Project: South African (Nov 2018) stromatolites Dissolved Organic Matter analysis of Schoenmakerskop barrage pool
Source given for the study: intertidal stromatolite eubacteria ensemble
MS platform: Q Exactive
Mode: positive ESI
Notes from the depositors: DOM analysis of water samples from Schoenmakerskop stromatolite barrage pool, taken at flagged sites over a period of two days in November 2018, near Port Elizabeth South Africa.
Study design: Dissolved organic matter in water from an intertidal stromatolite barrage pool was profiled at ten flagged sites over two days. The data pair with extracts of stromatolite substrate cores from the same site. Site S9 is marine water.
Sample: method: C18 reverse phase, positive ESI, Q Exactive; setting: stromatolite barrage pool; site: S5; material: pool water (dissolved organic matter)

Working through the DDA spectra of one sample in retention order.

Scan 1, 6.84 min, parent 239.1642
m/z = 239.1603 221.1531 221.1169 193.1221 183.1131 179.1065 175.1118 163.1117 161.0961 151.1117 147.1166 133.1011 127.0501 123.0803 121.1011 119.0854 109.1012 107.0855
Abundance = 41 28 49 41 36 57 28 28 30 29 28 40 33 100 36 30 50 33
ann = - [C14H21O2+ loss of H2O] - [C12H17O2+ loss of C2H6O] - [C11H15O2+ loss of C3H8O] [C12H15O+ loss of C2H8O2] [C11H15O+ loss of C3H8O2] [C11H13O+ loss of C3H10O2] [C10H15O+ loss of C4H8O2] [C11H15+ loss of C3H8O3] [C10H13+] - [C8H11O+] - [C9H11+] [C8H13+] [C8H11+]
Annotation: Ion formula C14H23O3+; adduct and structure open. (p = 0.99)

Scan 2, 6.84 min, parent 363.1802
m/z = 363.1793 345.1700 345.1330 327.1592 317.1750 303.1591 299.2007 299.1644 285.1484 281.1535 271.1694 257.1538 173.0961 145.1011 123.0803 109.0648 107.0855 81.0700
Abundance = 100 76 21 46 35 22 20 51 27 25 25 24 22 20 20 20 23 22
ann = [C20H27O6+ precursor] [C20H25O5+ loss of H2O] - [C20H23O4+ loss of 2 H2O] [C19H25O4+ loss of CH2O2] [C18H23O4+ loss of C2H4O2] - [C19H23O3+ loss of CH2O2 + H2O] [C18H21O3+ loss of C2H6O3] [C19H21O2+ loss of CH6O4] [C18H23O2+ loss of C2H4O4] [C17H21O2+] [C12H13O+] [C11H13+] [C8H11O+] [C7H9O+] [C8H11+] [C6H9+]
Annotation: C20H27O6+; most likely C20H26O6 as [M+H]+. No structure assigned. (p = 0.91)

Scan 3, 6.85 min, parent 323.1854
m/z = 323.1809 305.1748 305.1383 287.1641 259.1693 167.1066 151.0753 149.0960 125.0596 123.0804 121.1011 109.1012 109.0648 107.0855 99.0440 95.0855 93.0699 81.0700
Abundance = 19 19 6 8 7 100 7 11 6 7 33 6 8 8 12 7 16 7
ann = - [C18H25O4+ loss of H2O] - [C18H23O3+ loss of 2 H2O] [C17H23O2+ loss of CH2O2 + H2O] [C10H15O2+] [C9H11O2+] [C10H13O+] [C7H9O2+] [C8H11O+] - [C8H13+] [C7H9O+] [C8H11+] [C5H7O2+] [C7H11+] [C7H9+] [C6H9+]
Annotation: Ion formula C18H27O5+; adduct and structure open. (p = 0.99)

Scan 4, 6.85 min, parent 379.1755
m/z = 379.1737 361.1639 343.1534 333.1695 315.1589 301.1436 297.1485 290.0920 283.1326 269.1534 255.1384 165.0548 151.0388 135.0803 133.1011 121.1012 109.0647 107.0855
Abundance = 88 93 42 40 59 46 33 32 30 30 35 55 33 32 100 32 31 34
ann = [C20H27O7+ precursor] [C20H25O6+ loss of H2O] [C20H23O5+ loss of 2 H2O] [C19H25O5+ loss of CH2O2] [C19H23O4+ loss of CH2O2 + H2O] [C18H21O4+ loss of C2H6O3] [C19H21O3+ loss of CH6O4] - [C18H19O3+ loss of C2H8O4] [C18H21O2+] [C17H19O2+] [C9H9O3+] [C8H7O3+] - [C10H13+] - [C7H9O+] [C8H11+]
Annotation: Ion formula C20H27O7+; adduct and structure open. (p = 1.00)

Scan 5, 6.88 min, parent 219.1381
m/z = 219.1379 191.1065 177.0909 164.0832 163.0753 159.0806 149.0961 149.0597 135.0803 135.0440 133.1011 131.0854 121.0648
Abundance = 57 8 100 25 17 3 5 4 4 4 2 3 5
ann = [C14H19O2+ precursor] [C12H15O2+ loss of C2H4] [C11H13O2+ loss of C3H6] [C10H12O2+•] [C10H11O2+ loss of C4H8] - [C10H13O+ loss of C4H6O] - - - - - [C8H9O+ loss of C6H10O]
Annotation: Ion formula C14H19O2+; adduct and structure open. (p = 0.99)

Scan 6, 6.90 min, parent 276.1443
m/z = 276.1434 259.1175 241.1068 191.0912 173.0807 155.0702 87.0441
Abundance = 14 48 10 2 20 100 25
ann = [C12H22NO6+ precursor] [C12H19O6+ loss of NH3] [C12H17O5+ loss of H2O + NH3] - [C8H13O4+] [C8H11O3+] [C4H7O2+]
Annotation: Ion formula C12H22NO6+; adduct and structure open. (p = 1.00)

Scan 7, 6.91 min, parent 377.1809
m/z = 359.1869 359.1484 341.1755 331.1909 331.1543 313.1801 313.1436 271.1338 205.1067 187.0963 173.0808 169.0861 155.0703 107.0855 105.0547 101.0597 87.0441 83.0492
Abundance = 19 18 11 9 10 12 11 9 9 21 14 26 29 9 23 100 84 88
ann = - - - - - - - - [C9H17O5+] [C9H15O4+] [C8H13O4+] [C9H13O3+] [C8H11O3+] [C8H11+] [C4H9O3+] [C5H9O2+] [C4H7O2+] [C5H7O+]
Annotation: C17H29O9+; most likely C17H28O9 as [M+H]+. No structure assigned. (p = 0.93)

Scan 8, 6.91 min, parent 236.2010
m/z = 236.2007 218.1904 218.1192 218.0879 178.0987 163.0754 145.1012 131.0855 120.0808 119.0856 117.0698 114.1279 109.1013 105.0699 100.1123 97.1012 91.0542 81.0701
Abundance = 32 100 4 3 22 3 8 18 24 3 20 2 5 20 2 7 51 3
ann = [C15H26NO+ precursor] [C15H24N+ loss of H2O] - - - - - - [C8H10N+] - [C9H9+] - [C8H13+] [C8H9+] - [C7H13+] [C7H7+] -
Annotation: C15H26NO+; most likely C15H25NO as [M+H]+. No structure assigned. Class: Benzene and substituted derivatives. (p = 0.98).
Structure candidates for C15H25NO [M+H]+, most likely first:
- 0.23 2-amino-1-phenylnonan-3-ol, CCCCCCC(O)C(N)Cc1ccccc1
- 0.04 2-amino-7-methyl-1-phenyloctan-3-ol, CC(C)CCCC(O)C(N)Cc1ccccc1
- 0.73 not listed

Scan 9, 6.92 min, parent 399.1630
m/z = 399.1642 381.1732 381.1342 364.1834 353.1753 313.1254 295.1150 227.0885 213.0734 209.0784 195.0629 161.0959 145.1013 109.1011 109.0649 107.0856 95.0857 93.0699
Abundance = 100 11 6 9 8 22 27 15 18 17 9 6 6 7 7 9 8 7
ann = [C17H28NaO9+ precursor] - - - - [C13H22NaO7+ loss of C4H6O2] [C13H20NaO6+] [C9H16NaO5+] [C8H14NaO5+] [C9H14NaO4+] [C8H12NaO4+] [C11H13O+] [C11H13+] [C8H13+] [C7H9O+] [C8H11+] [C7H11+] [C7H9+]
Annotation: C17H28NaO9+; most likely C17H28O9 as [M+Na]+. No structure assigned. Class: Carboxylic acids and derivatives. (p = 0.95).
Structure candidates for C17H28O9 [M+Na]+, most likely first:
- 0.10 COC(=O)CC(C)OC(=O)CC(C)OC(=O)CC(C)OC(=O)CC(C)O (in silico)
- 0.90 not listed

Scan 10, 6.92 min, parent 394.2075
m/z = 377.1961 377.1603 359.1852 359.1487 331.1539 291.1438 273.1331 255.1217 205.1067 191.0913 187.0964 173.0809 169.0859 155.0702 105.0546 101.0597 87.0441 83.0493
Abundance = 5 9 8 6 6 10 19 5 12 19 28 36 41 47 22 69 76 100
ann = - - - - - [C13H23O7+] [C13H21O6+] - [C9H17O5+] [C8H15O5+] [C9H15O4+] [C8H13O4+] [C9H13O3+] [C8H11O3+] [C4H9O3+] [C5H9O2+] [C4H7O2+] [C5H7O+]
Annotation: C17H32NO9+; most likely C17H28O9 as [M+NH4]+. No structure assigned. (p = 1.00).
Structure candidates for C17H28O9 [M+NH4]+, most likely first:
- 0.09 CCC(O)CC(=O)OC(C)CC(=O)OC(C)CC(=O)OC(C)CC(=O)O (in silico)
- 0.03 COC(=O)CC(C)OC(=O)CC(C)OC(=O)CC(C)OC(=O)CC(C)O (in silico)
- 0.88 not listed

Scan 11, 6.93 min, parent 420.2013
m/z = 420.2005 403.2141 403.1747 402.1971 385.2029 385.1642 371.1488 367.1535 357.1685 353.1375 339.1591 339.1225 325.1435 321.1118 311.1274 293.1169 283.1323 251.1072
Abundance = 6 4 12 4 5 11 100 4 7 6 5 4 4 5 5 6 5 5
ann = [C22H30NO7+ precursor] - [C22H27O7+ loss of NH3] - - [C22H25O6+ loss of H2O + NH3] [C21H23O6+ loss of CH7NO] [C22H23O5+ loss of 2 H2O + NH3] [C21H25O5+ loss of CH5NO2] [C21H21O5+ loss of CH9NO2] [C21H23O4+ loss of CH7NO3] - - [C20H17O4+ loss of C2H13NO3] [C19H19O4+] [C19H17O3+] [C18H19O3+] -
Annotation: C22H30NO7+; most likely C22H26O7 as [M+NH4]+. No structure assigned. (p = 0.95)

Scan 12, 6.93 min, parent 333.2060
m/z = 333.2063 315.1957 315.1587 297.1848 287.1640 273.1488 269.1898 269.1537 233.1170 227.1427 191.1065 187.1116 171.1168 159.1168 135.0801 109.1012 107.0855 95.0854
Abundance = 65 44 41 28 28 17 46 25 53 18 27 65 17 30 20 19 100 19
ann = [C20H29O4+ precursor] [C20H27O3+ loss of H2O] - [C20H25O2+ loss of 2 H2O] [C18H23O3+ loss of C2H6O] [C17H21O3+ loss of C3H8O] [C19H25O+ loss of CH2O2 + H2O] [C18H21O2+ loss of C2H8O2] [C14H17O3+] [C16H19O+] [C12H15O2+] [C13H15O+] [C13H15+] [C12H15+] - [C8H13+] [C8H11+] [C7H11+]
Annotation: Ion formula C20H29O4+; adduct and structure open. (p = 1.00)

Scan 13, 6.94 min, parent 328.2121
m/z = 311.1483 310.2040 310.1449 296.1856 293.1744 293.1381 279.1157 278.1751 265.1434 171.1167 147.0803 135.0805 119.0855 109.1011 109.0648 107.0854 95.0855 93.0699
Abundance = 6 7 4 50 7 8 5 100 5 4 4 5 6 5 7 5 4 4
ann = - - - [C16H26NO4+ loss of CH4O] [C17H25O4+ loss of H2O + NH3] - - [C16H24NO3+ loss of CH6O2] [C15H21O4+ loss of C2H9NO] - [C10H11O+] - [C9H11+] [C8H13+] [C7H9O+] [C8H11+] - [C7H9+]
Annotation: Best ion formula, uncertain: C17H30NO5+. (p = 0.82)

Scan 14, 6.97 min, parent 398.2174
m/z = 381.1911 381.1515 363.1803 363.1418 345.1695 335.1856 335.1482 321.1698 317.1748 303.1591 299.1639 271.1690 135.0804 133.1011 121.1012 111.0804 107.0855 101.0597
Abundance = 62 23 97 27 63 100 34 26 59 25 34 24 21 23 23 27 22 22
ann = [C20H29O7+ loss of NH3] - [C20H27O6+ loss of H2O + NH3] - [C20H25O5+ loss of 2 H2O + NH3] [C19H27O5+ loss of CH5NO2] [C18H23O6+ loss of C2H9NO] [C18H25O5+ loss of C2H7NO2] [C19H25O4+ loss of CH7NO3] [C18H23O4+ loss of C2H9NO3] [C19H23O3+ loss of CH9NO4] [C18H23O2+] - [C10H13+] - [C7H11O+] [C8H11+] [C5H9O2+]
Annotation: C20H32NO7+; most likely C20H28O7 as [M+NH4]+. No structure assigned. (p = 0.99)

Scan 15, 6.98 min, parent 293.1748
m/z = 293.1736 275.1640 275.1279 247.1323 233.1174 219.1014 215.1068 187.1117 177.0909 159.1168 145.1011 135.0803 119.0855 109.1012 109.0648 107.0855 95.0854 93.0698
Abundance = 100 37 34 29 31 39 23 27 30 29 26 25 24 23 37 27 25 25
ann = [C17H25O4+ precursor] [C17H23O3+ loss of H2O] - [C15H19O3+ loss of C2H6O] [C14H17O3+ loss of C3H8O] [C13H15O3+ loss of C4H10O] [C14H15O2+ loss of C3H10O2] [C13H15O+] [C11H13O2+] [C12H15+] [C11H13+] - [C9H11+] [C8H13+] [C7H9O+] [C8H11+] [C7H11+] [C7H9+]
Annotation: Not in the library, but it fragments like parthenolide (C=C1C(=O)OC2C1CCC(C)=CCCC1(C)OC21) offset by +44.0262 = +C2H4O. So [M+H]+ of C17H24O4. The scaffold is a hypothesis.

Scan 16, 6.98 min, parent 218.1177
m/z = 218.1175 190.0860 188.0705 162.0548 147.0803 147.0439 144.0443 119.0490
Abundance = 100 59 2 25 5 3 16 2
ann = [C13H16NO2+ precursor] [C11H12NO2+ loss of C2H4] - [C9H8NO2+ loss of C4H8] [C10H11O+ loss of C3H5NO] [C9H7O2+ loss of C4H9N] [C9H6NO+ loss of C4H10O] -
Annotation: Ion formula C13H16NO2+; adduct and structure open. (p = 1.00)

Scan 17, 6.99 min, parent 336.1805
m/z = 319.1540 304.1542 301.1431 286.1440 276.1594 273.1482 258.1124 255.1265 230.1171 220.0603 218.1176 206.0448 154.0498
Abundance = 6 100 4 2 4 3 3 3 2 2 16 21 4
ann = [C18H23O5+ loss of NH3] [C17H22NO4+ loss of CH4O] - - - - - - - - [C13H16NO2+] [C10H8NO4+] -
Annotation: Ion formula C18H26NO5+; adduct and structure open. (p = 1.00)

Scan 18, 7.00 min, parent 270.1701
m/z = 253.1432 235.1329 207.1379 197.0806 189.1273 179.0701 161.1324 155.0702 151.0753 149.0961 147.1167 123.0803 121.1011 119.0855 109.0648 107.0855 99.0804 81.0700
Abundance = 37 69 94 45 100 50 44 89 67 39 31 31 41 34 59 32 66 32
ann = [C14H21O4+ loss of NH3] [C14H19O3+ loss of H2O + NH3] [C13H19O2+ loss of CH5NO2] [C10H13O4+ loss of C4H11N] [C13H17O+ loss of CH7NO3] - [C12H17+] [C8H11O3+] [C9H11O2+] [C10H13O+] [C11H15+] [C8H11O+] - [C9H11+] [C7H9O+] [C8H11+] [C6H11O+] [C6H9+]
Annotation: Ion formula C14H24NO4+; adduct and structure open. (p = 0.99)

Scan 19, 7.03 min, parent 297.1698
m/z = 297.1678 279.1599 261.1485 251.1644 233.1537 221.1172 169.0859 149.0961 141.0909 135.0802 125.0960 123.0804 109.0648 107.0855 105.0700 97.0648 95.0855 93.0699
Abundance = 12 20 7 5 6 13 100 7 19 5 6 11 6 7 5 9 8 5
ann = [C16H25O5+ precursor] [C16H23O4+ loss of H2O] [C16H21O3+ loss of 2 H2O] [C15H23O3+ loss of CH2O2] [C15H21O2+ loss of CH2O2 + H2O] [C13H17O3+ loss of C3H8O2] [C9H13O3+] [C10H13O+] [C8H13O2+] - [C8H13O+] [C8H11O+] [C7H9O+] [C8H11+] [C8H9+] [C6H9O+] [C7H11+] [C7H9+]
Annotation: Ion formula C16H25O5+; adduct and structure open. (p = 1.00)

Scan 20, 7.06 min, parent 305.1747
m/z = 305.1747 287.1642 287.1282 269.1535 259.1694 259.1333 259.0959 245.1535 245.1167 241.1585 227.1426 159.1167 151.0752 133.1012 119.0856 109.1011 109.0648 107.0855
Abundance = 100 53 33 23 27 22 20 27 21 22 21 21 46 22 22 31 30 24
ann = [C18H25O4+ precursor] [C18H23O3+ loss of H2O] - [C18H21O2+ loss of 2 H2O] [C17H23O2+ loss of CH2O2] [C16H19O3+ loss of C2H6O] - [C16H21O2+ loss of C2H4O2] [C15H17O3+ loss of C3H8O] [C17H21O+ loss of CH2O2 + H2O] [C16H19O+ loss of C2H6O3] [C12H15+] [C9H11O2+] [C10H13+] [C9H11+] [C8H13+] [C7H9O+] [C8H11+]
Annotation: Ion formula C18H25O4+; adduct and structure open. (p = 0.99)
